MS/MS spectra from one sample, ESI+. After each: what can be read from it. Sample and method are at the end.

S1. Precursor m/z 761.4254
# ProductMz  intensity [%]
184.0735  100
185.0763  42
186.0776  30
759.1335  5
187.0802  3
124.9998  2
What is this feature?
Unknown. Retention time: 381 s.

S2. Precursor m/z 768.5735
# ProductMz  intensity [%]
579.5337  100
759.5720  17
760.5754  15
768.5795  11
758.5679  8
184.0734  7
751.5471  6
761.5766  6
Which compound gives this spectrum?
Level 3: PG 34:0 | C40H79O10P | [M+NH4]+. Only the total of carbons and double bonds is known. Retention time: 385 s.
Assigned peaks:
  579.5337: C37H71O4+
  751.5471: C40H80O10P+ (NH3 lost)
  768.5795: C40H83NO10P+ (precursor)

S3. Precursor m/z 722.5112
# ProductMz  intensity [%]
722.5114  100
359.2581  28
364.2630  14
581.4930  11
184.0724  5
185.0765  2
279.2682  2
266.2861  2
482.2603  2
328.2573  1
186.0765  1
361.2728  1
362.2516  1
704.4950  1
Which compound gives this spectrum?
Composition C41H73NO7P+; not identified further. Class: Glycerophospholipids. Retention time: 386 s.
Assigned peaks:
  184.0724: C5H15NO4P+
  266.2861: C18H36N+
  279.2682: C19H35O+
  359.2581: C23H35O3+
  361.2728: C23H37O3+
  581.4930: C39H65O3+
  722.5114: C41H73NO7P+ (precursor)

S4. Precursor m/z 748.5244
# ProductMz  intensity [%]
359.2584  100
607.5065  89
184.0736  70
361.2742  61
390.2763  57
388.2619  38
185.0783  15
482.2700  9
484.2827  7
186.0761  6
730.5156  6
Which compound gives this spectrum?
Composition C43H75NO7P+; not identified further. Class: Glycerophospholipids. Retention time: 386 s.
Assigned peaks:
  184.0736: C5H15NO4P+
  359.2584: C23H35O3+
  361.2742: C23H37O3+
  482.2700: C25H41NO6P+
  484.2827: C25H43NO6P+
  730.5156: C43H73NO6P+ (H2O lost)

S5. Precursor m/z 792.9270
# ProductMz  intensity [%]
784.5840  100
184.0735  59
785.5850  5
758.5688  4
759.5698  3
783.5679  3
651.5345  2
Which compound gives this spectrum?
Unknown. Retention time: 397 s.

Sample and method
Method: positive mode
Run type: pooled QC
Study: Metabolomics Workbench ST000695 - GNPS - Pilot metabolomics study of aromatase inhibitor associated arthralgias
